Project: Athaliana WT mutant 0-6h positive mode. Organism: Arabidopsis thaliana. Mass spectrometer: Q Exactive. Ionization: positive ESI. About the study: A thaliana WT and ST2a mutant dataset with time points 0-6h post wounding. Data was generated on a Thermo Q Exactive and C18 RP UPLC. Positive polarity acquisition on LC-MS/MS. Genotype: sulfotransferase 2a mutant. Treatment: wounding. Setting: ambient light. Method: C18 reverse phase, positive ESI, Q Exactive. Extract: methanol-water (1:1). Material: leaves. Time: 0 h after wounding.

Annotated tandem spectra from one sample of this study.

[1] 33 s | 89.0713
strong (>30%): 72.0450 [C3H6NO+]
medium (5-30%): 55.0549 72.0814 89.0714 [precursor]
weak (<5%): 71.0691
What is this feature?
Likely formula C3H8N2O ([M+H]+, ion C3H9N2O+). (p = 0.98).
Chance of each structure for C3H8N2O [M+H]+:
beta-alaninamide, NCCC(N)=O, p=0.20
1,1-Dimethylurea, CN(C)C(N)=O, p=0.08
none of these, p=0.72

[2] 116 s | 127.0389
strong (>30%): 53.0393 [C4H5+] 69.0341 [C4H5O+] 81.0340 [C5H5O+] 109.0287 [C6H5O2+] 127.0391 [precursor]
medium (5-30%): 55.0185 [C3H3O+] 71.0497 [C4H7O+] 79.0546 81.0704 82.0657 83.0132 [C4H3O2+] 84.0449 85.0289 [C4H5O2+] 85.0764 97.0288 [C5H5O2+] 99.0443 [C5H7O2+]
weak (<5%): 55.0548 [C4H7+] 57.0342 [C3H5O+] 59.0610 67.0549 71.0134 [C3H3O2+] 84.0812 85.0513 85.0655 86.0605 99.0557 99.0920 110.0240
What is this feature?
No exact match. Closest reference: Monomethyl glutaric acid, COC(=O)CCCC(=O)O ([M+H-H2O]+ 129.0546), shifted by -2.0157 (-H2). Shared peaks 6, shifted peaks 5. Ion formula C6H7O3+. The link is tentative.

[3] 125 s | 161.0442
strong (>30%): 101.0238 [C4H5O3+] 129.0184 [C5H5O4+]
medium (5-30%): 55.0186 [C3H3O+] 56.0502 59.0498 [C3H7O+] 61.0291 [C2H5O2+] 71.0134 [C3H3O2+] 73.0290 [C3H5O2+] 84.0450 87.0446 [C4H7O2+] 101.9502 115.0392 [C5H7O3+] 144.0654 147.0288 [C5H7O5+] 161.0444 [precursor]
weak (<5%): 70.0657 83.0133 85.0111 85.0289 102.0553 105.0702 115.0868 116.0709 119.9606 120.0557 121.0637 133.0649 134.0713
Identity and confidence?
Composition C6H9O5+; not identified further. (p = 1.00)

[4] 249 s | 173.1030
strong (>30%): 70.0294 [C3H4NO+] 70.0658 [C4H8N+] 86.0970 [C5H12N+] 113.0712 [C5H9N2O+] 122.0194
medium (5-30%): 87.0558 [C3H7N2O+] 99.0037 132.0037 132.1019 150.0142
weak (<5%): 56.9655 60.9871 61.0403 67.0549 69.0705 71.0610 78.9976 89.0077 90.9037 93.0371 96.0447 97.0080 101.0237 131.9743 149.9402 156.0770
Annotation?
Likely formula C6H12N4O2 ([M+H]+, ion C6H13N4O2+). (p = 0.96).
Chance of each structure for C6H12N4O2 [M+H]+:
Crotonylidene diurea, CC1CC(NC(N)=O)NC(=O)N1, p=0.15
none of these, p=0.85

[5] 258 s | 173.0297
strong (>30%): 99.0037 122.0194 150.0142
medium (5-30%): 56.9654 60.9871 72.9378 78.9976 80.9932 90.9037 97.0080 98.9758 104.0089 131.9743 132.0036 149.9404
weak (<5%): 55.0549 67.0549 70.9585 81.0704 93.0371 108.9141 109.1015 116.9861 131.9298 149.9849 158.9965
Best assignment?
No annotation.

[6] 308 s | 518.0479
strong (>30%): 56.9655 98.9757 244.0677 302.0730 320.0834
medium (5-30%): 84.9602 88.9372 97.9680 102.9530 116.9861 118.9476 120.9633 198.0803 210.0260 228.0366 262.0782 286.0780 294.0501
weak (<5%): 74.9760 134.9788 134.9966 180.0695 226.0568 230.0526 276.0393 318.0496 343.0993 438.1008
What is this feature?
Unknown.

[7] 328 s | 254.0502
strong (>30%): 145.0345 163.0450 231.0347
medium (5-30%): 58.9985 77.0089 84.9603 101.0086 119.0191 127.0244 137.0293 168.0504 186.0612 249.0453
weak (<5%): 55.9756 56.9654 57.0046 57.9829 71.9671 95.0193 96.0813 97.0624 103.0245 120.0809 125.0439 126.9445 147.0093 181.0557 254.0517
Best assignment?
No confident match or formula.

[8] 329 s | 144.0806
strong (>30%): 144.0807 [precursor]
medium (5-30%): 84.9602 115.0545 [C9H7+] 117.0701 [C9H9+]
weak (<5%): 56.9654 60.0562 70.0657 79.0763 80.0430 89.0390 [C7H5+] 91.0548 [C7H7+] 98.0604 102.0665 102.9706 103.0545 [C8H7+] 116.0496 [C8H6N+] 117.0576 [C8H7N+•] 120.9807 127.0543 [C10H7+] 128.0495 [C9H6N+] 130.0007
What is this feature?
Composition C10H10N+; not identified further. (p = 0.98)

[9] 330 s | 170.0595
strong (>30%): 115.0545 [C9H7+] 170.0599 [precursor]
medium (5-30%): 119.0358 129.0202 142.0651 [C10H8N+] 146.9812
weak (<5%): 55.9349 60.0451 67.9523 69.9345 83.0150 87.9449 87.9562 87.9938 93.0577 100.0247 101.0255 105.0037 105.9552 105.9766 106.0042 113.9640 118.0349 123.9657 128.9710 137.0463 140.0492 147.0304
Best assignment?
Composition C11H8NO+; not identified further. (p = 1.00).
Chance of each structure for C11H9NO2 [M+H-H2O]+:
Indoleacrylic acid, O=C(O)C=Cc1c[nH]c2ccccc12, p=0.30
3-amino-2-naphthoic acid, Nc1cc2ccccc2cc1C(=O)O, p=0.04
none of these, p=0.66

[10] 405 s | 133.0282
strong (>30%): 77.0392 [C6H5+] 105.0339 [C7H5O+] 133.0285 [precursor]
medium (5-30%): 51.0236 [C4H3+] 88.0221 91.0547 95.0497 105.0702
weak (<5%): 56.9654 61.9875 62.0147 79.0548 84.9375 104.0146 107.9956
What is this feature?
Composition C8H5O2+; not identified further. (p = 1.00).
Chance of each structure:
2-carboxybenzaldehyde, O=Cc1ccccc1C(=O)O as [M+H-H2O]+, p=0.03
pentalene-1,6-dione, O=c1ccc2ccc(=O)c1=2 as [M+H]+, p=0.03
bicyclo[4.2.0]octa-1(8),3,5-triene-2,7-dione, O=c1cccc2c(=O)cc1-2 as [M+H]+, p=0.03
pentalene-1,4-dione, O=c1ccc2c(=O)ccc1=2 as [M+H]+, p=0.03
none of these, p=0.88

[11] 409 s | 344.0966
strong (>30%): 105.0339 [C7H5O+] 133.0285 [C8H5O2+] 161.0232 [C9H5O3+] 193.0495 [C10H9O4+]
medium (5-30%): 77.0391 [C6H5+] 91.0547 [C7H7+] 147.0439 [C9H7O2+] 150.0312 [C8H6O3+•] 151.0390 [C8H7O3+] 165.0545 [C9H9O3+] 217.8145
weak (<5%): 64.0024 122.0366 141.9535 178.7823 200.8071 218.2296 272.9918 333.7661
Which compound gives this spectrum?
Composition C14H18NO9+; not identified further. (p = 1.00)

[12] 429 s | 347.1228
strong (>30%): 311.1022 [C17H15N2O4+] 329.1127 [C17H17N2O5+] 347.1232 [precursor]
medium (5-30%): 55.0185 [C3H3O+] 185.0711 [C11H9N2O+] 197.0710 [C12H9N2O+] 199.0865 [C12H11N2O+] 201.0658 [C11H9N2O2+] 213.0656 [C12H9N2O2+] 213.1021 [C13H13N2O+] 227.0811 [C13H11N2O2+] 237.1021 [C15H13N2O+] 241.0970 [C14H13N2O2+] 255.0761 [C14H11N2O3+] 255.1126 [C15H15N2O2+] 269.0916 [C15H13N2O3+] 273.0865 [C14H13N2O4+] 283.1075 [C16H15N2O3+]
weak (<5%): 167.0729 171.0915 [C11H11N2+] 178.0498 184.0632 210.0911 227.1179 [C14H15N2O+] 229.0970 231.0767 [C12H11N2O3+] 287.1026 [C15H15N2O4+] 301.1180 [C16H17N2O4+]
Annotation?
Likely formula C17H18N2O6 ([M+H]+, ion C17H19N2O6+). (p = 0.89)

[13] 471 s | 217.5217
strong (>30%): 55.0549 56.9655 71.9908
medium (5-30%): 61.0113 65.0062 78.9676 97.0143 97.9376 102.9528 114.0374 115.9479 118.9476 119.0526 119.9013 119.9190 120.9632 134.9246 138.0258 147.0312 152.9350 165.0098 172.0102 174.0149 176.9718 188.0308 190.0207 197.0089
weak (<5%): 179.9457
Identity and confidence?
Not annotated.

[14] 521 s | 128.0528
strong (>30%): 69.0705 [C5H9+] 71.9908 [C2H2NS+] 128.0530 [precursor]
medium (5-30%): 53.0028 55.0549 [C4H7+] 67.0549 [C5H7+] 82.0657 [C5H8N+] 83.0861 84.0813 [C5H10N+] 86.0065 [C3H4NS+] 94.0656 [C6H8N+] 100.0760
weak (<5%): 56.0502 60.0449
What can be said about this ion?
Composition C6H10NS+; not identified further. May be an in-source fragment. (p = 1.00)

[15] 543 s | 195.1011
strong (>30%): 68.9977 [C3HO2+] 153.0910 [C9H13O2+]
medium (5-30%): 56.9654 69.0704 [C5H9+] 79.0548 [C6H7+] 83.0497 [C5H7O+] 84.9602 85.1018 91.0547 [C7H7+] 107.0859 [C8H11+] 125.0963 [C8H13O+] 138.0662 195.1015 [precursor]
weak (<5%): 55.0549 57.0705 67.0549 69.0340 69.0453 71.9408 71.9524 89.0601 93.0703 95.0859 110.0716 111.0442 113.9639 135.0804 [C9H11O+] 149.0964
What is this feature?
Composition C11H15O3+; not identified further. (p = 1.00)

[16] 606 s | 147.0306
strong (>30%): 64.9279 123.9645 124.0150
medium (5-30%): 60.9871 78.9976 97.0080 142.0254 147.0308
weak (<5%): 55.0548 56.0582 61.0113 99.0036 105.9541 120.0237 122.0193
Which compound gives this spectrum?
No annotation.

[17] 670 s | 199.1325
strong (>30%): 55.0549 [C4H7+] 111.0443 [C6H7O2+] 125.0598 [C7H9O2+] 181.1221 [C11H17O2+]
medium (5-30%): 57.0705 [C4H9+] 67.0548 [C5H7+] 74.0970 78.9975 79.0548 [C6H7+] 81.0704 [C6H9+] 83.0496 [C5H7O+] 91.0546 [C7H7+] 93.0703 [C7H9+] 95.0859 [C7H11+] 97.0080 97.0652 [C6H9O+] 100.0760 105.0701 [C8H9+] 106.9922 107.0858 [C8H11+] 125.0026 135.0805 [C9H11O+] 135.1168 [C10H15+] 139.0753 [C8H11O2+] 145.1011 [C11H13+] 153.1273 [C10H17O+] 158.0027 163.1116 [C11H15O+]
Which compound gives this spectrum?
Composition C11H19O3+; not identified further. (p = 1.00)

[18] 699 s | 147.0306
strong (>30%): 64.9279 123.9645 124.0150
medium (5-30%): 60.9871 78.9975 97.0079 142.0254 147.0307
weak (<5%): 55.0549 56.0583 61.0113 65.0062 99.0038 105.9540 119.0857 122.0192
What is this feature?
Unknown.

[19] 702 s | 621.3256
strong (>30%): 67.0548 [C5H7+] 79.0548 [C6H7+] 81.0341 [C5H5O+] 91.0547 [C7H7+] 93.0703 [C7H9+] 105.0701 [C8H9+]
medium (5-30%): 55.0549 [C4H7+] 57.0341 [C3H5O+] 69.0341 [C4H5O+] 81.0705 [C6H9+] 83.0497 [C5H7O+] 95.0495 [C6H7O+] 95.0860 [C7H11+] 97.0289 [C5H5O2+] 107.0494 [C7H7O+] 117.0701 [C9H9+] 119.0857 [C9H11+] 128.0623 [C10H8+•] 129.0700 [C10H9+] 131.0856 [C10H11+] 133.0649 [C9H9O+] 133.1011 [C10H13+] 147.1168 [C11H15+] 161.0961 [C11H13O+] 161.1324 [C12H17+] 171.1167 [C13H15+] 253.1431 [C14H21O4+] 281.1746 [C16H25O4+]
Annotation?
Tentative composition C33H49O11+. (p = 0.56)

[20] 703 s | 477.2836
strong (>30%): 67.0548 [C5H7+] 79.0548 [C6H7+] 81.0704 [C6H9+] 91.0547 [C7H7+] 93.0704 [C7H9+] 105.0701 [C8H9+]
medium (5-30%): 55.0549 [C4H7+] 57.0342 [C3H5O+] 65.0392 [C5H5+] 69.0705 [C5H9+] 81.0341 [C5H5O+] 83.0497 [C5H7O+] 95.0497 [C6H7O+] 95.0860 [C7H11+] 107.0496 [C7H7O+] 117.0701 [C9H9+] 119.0858 [C9H11+] 129.0701 [C10H9+] 133.1011 [C10H13+] 143.0856 [C11H11+] 145.1013 [C11H13+] 147.1170 [C11H15+] 161.0960 [C11H13O+] 161.1324 [C12H17+] 171.1169 [C13H15+] 207.1379 [C13H19O2+] 253.1435 [C14H21O4+] 281.1743 [C16H25O4+]
What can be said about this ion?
Composition C27H41O7+; not identified further. (p = 0.99)

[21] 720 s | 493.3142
strong (>30%): 67.0548 [C5H7+] 79.0548 [C6H7+] 81.0704 [C6H9+] 275.2002 [C18H27O2+]
medium (5-30%): 55.0185 [C3H3O+] 55.0549 [C4H7+] 56.9655 69.0704 [C5H9+] 83.0860 [C6H11+] 91.0546 [C7H7+] 93.0702 [C7H9+] 95.0496 [C6H7O+] 95.0859 [C7H11+] 105.0700 [C8H9+] 107.0858 [C8H11+] 109.0651 [C7H9O+] 109.1015 [C8H13+] 119.0858 [C9H11+] 127.0755 [C7H11O2+] 131.0856 [C10H11+] 133.1012 [C10H13+] 145.1011 [C11H13+] 159.1167 [C12H15+] 163.1116 [C11H15O+] 201.1123 [C10H17O4+] 257.1897 [C18H25O+] 339.2161 [C19H31O5+] 349.2371 [C21H33O4+]
Which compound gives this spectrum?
Composition C28H45O7+; not identified further. (p = 0.99)

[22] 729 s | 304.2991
strong (>30%): 91.0547 [C7H7+] 304.2995 [precursor]
medium (5-30%): 56.9654 58.0658 [C3H8N+] 79.0548 [C6H7+] 97.0288 98.9757 131.0015 147.0308 149.0120 156.0360 167.0226 212.2370 [C14H30N+] 263.1218 293.0542
weak (<5%): 55.0548 65.0391 67.0548 [C5H7+] 75.0102 81.0703 84.0155 93.0703 [C7H9+] 95.0859 112.9911 119.0179 121.1012 172.0280 182.0958
Annotation?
Benzododecinium, CCCCCCCCCCCC[N+](C)(C)Cc1ccccc1 or a close isomer (C21H38N, [M]+). (p = 0.92).
Chance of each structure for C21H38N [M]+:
Benzododecinium, CCCCCCCCCCCC[N+](C)(C)Cc1ccccc1, p=0.36
none of these, p=0.64
